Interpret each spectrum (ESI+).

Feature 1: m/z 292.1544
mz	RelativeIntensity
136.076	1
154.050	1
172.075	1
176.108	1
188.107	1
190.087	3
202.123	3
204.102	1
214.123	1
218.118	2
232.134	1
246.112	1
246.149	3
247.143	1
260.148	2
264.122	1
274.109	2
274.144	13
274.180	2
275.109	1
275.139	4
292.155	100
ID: Composition C16H22NO4+; not identified further. Confidence 0.98. RT = 224 s.
Annotated peaks: m/z 136.076 C8H10NO+; m/z 154.050 C7H8NO3+; m/z 172.075 C11H10NO+; m/z 176.108 C11H14NO+; m/z 188.107 C12H14NO+; m/z 190.087 C11H12NO2+; m/z 202.123 C13H16NO+ (C3H6O3 lost); m/z 204.102 C12H14NO2+ (C4H8O2 lost); m/z 214.123 C14H16NO+ (C2H6O3 lost); m/z 218.118 C13H16NO2+ (C3H6O2 lost); m/z 232.134 C14H18NO2+ (C2H4O2 lost); m/z 246.112 C14H16NO3+ (C2H6O lost); m/z 246.149 C15H20NO2+ (CH2O2 lost); m/z 274.144 C16H20NO3+ (H2O lost); m/z 292.155 C16H22NO4+ precursor

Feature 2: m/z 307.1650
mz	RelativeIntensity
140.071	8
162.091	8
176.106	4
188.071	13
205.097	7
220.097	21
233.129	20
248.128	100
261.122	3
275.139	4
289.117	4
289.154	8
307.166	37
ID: Composition C16H23N2O4+; not identified further. Confidence 0.99. RT = 236 s.
Annotated peaks: m/z 140.071 C7H10NO2+; m/z 162.091 C10H12NO+; m/z 176.106 C11H14NO+; m/z 188.071 C11H10NO2+; m/z 205.097 C11H13N2O2+; m/z 220.097 C12H14NO3+ (C4H9NO lost); m/z 233.129 C13H17N2O2+ (C3H6O2 lost); m/z 248.128 C14H18NO3+ (C2H5NO lost); m/z 275.139 C15H19N2O3+ (CH4O lost); m/z 307.166 C16H23N2O4+ precursor

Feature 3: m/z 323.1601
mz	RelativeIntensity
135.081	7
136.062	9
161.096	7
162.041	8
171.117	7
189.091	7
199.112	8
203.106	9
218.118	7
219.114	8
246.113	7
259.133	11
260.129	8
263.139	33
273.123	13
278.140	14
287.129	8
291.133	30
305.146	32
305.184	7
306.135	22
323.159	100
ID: Composition C16H23N2O5+; not identified further. Confidence 0.97. RT = 234 s.
Annotated peaks: m/z 135.081 C9H11O+; m/z 161.096 C11H13O+; m/z 171.117 C13H15+; m/z 189.091 C12H13O2+; m/z 199.112 C14H15O+; m/z 203.106 C13H15O2+; m/z 218.118 C13H16NO2+; m/z 246.113 C14H16NO3+ (C2H7NO2 lost); m/z 260.129 C15H18NO3+ (CH5NO2 lost); m/z 263.139 C14H19N2O3+ (C2H4O2 lost); m/z 273.123 C15H17N2O3+ (CH6O2 lost); m/z 291.133 C15H19N2O4+ (CH4O lost); m/z 323.159 C16H23N2O5+ precursor

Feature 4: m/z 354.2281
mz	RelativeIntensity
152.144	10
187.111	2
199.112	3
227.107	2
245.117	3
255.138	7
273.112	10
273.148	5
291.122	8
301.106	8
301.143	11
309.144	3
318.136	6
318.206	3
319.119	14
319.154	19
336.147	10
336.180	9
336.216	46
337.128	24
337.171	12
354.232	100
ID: Unassigned. RT = 232 s

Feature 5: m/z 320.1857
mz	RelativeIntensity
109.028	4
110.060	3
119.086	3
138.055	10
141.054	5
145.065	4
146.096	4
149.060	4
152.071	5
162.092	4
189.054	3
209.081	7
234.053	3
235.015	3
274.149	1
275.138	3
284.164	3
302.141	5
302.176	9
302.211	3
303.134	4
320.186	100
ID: C18H26NO4+; most likely C18H25NO4 as [M+H]+. No structure assigned. Confidence 0.71. RT = 238 s.
Annotated peaks: m/z 109.028 C6H5O2+; m/z 110.060 C6H8NO+; m/z 119.086 C9H11+; m/z 138.055 C7H8NO2+; m/z 141.054 C7H9O3+; m/z 145.065 C10H9O+; m/z 146.096 C10H12N+; m/z 149.060 C9H9O2+; m/z 152.071 C8H10NO2+; m/z 162.092 C10H12NO+; m/z 189.054 C11H9O3+; m/z 209.081 C11H13O4+; m/z 284.164 C18H22NO2+ (2 H2O lost); m/z 302.176 C18H24NO3+ (H2O lost); m/z 320.186 C18H26NO4+ precursor

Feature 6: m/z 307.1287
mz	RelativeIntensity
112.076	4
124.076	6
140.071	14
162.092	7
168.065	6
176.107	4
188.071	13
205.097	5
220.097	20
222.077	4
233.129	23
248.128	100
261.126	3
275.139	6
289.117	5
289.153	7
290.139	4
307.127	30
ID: Tentative composition C15H19N2O5+. Confidence 0.83. RT = 237 s.
Annotated peaks: m/z 124.076 C7H10NO+; m/z 140.071 C7H10NO2+; m/z 162.092 C10H12NO+; m/z 168.065 C8H10NO3+; m/z 188.071 C11H10NO2+; m/z 205.097 C11H13N2O2+; m/z 220.097 C12H14NO3+ (C3H5NO2 lost); m/z 233.129 C13H17N2O2+ (C2H2O3 lost); m/z 248.128 C14H18NO3+ (CHNO2 lost); m/z 307.127 C15H19N2O5+ precursor

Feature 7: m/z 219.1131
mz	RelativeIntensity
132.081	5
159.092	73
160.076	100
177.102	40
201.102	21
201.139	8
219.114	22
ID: Level 3: related to the [M+H]+ ion of C5:0 Serotonin, CCCCC(=O)NCCc1c[nH]c2ccc(O)cc12, with -C3H6 (-42.0470 Da). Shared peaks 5, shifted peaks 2. Ion C12H15N2O2+, neutral C12H14N2O2. Treat the relationship as a lead only. RT = 236 s.
Annotated peaks: m/z 132.081 C9H10N+ (C3H5NO2 lost); m/z 159.092 C10H11N2+ (C2H4O2 lost); m/z 160.076 C10H10NO+ (C2H5NO lost); m/z 177.102 C10H13N2O+ (C2H2O lost); m/z 201.102 C12H13N2O+ (H2O lost); m/z 219.114 C12H15N2O2+ precursor

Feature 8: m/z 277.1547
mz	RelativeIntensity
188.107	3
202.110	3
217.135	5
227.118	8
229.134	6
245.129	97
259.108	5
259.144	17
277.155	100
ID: Tentative composition C15H21N2O3+. Confidence 0.74. RT = 229 s.
Structure candidates for C15H20N2O3 [M+H]+, most likely first: 18% COC12ONC(c3ccccc3O)C1N1CCC2CC1; 82% something else
Annotated peaks: m/z 227.118 C14H15N2O+ (CH6O2 lost); m/z 229.134 C14H17N2O+ (CH4O2 lost); m/z 245.129 C14H17N2O2+ (CH4O lost); m/z 259.144 C15H19N2O2+ (H2O lost); m/z 277.155 C15H21N2O3+ precursor

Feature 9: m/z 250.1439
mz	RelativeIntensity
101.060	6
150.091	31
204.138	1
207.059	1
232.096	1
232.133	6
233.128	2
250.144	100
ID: Composition C14H20NO3+; not identified further. Confidence 1.00. RT = 237 s.
Annotated peaks: m/z 101.060 C5H9O2+; m/z 150.091 C9H12NO+; m/z 204.138 C13H18NO+ (CH2O2 lost); m/z 232.133 C14H18NO2+ (H2O lost); m/z 250.144 C14H20NO3+ precursor

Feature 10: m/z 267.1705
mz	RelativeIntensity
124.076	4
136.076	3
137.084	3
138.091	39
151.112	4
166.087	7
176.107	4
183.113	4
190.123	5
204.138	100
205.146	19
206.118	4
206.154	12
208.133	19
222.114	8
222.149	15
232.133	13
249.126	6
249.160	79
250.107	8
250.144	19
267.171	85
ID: Composition C14H23N2O3+; not identified further. Confidence 1.00. RT = 226 s.
Annotated peaks: m/z 124.076 C7H10NO+; m/z 138.091 C8H12NO+; m/z 151.112 C10H15O+; m/z 166.087 C9H12NO2+; m/z 183.113 C9H15N2O2+ (C5H8O lost); m/z 190.123 C12H16NO+ (C2H7NO2 lost); m/z 204.138 C13H18NO+ (CH5NO2 lost); m/z 205.146 C13H19NO+•; m/z 206.154 C13H20NO+ (CH3NO2 lost); m/z 208.133 C12H18NO2+ (C2H5NO lost); m/z 222.149 C13H20NO2+ (CH3NO lost); m/z 232.133 C14H18NO2+ (H2O + NH3 lost); m/z 249.160 C14H21N2O2+ (H2O lost); m/z 250.144 C14H20NO3+ (NH3 lost); m/z 267.171 C14H23N2O3+ precursor

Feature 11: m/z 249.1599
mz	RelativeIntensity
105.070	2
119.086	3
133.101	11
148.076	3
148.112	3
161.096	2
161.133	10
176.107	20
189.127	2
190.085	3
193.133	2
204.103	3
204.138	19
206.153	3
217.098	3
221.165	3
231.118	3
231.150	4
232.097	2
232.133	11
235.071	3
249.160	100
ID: Composition C14H21N2O2+; not identified further. Confidence 1.00. RT = 234 s.
Annotated peaks: m/z 105.070 C8H9+; m/z 119.086 C9H11+; m/z 133.101 C10H13+; m/z 148.076 C9H10NO+; m/z 148.112 C10H14N+; m/z 161.096 C11H13O+ (C3H8N2O lost); m/z 161.133 C12H17+ (C2H4N2O2 lost); m/z 176.107 C11H14NO+ (C3H7NO lost); m/z 189.127 C13H17O+ (CH4N2O lost); m/z 190.085 C11H12NO2+ (C3H9N lost); m/z 193.133 C11H17N2O+ (C3H4O lost); m/z 204.138 C13H18NO+ (CH3NO lost); m/z 206.153 C13H20NO+ (HNCO lost); m/z 221.165 C13H21N2O+ (CO lost); m/z 232.133 C14H18NO2+ (NH3 lost); m/z 249.160 C14H21N2O2+ precursor

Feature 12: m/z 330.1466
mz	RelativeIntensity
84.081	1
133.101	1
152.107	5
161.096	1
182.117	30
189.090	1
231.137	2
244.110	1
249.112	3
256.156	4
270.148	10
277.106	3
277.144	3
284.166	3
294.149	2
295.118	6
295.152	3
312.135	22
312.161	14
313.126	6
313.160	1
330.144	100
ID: Unknown. RT = 235 s

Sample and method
Source given for the study: environmental samples
Instrument: Q Exactive
Study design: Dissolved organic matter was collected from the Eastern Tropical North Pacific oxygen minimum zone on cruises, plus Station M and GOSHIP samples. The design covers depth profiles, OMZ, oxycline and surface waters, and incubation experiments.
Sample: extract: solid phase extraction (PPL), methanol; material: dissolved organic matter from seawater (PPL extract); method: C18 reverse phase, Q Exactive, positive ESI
Study: Lab ETNP 2017 and 2018
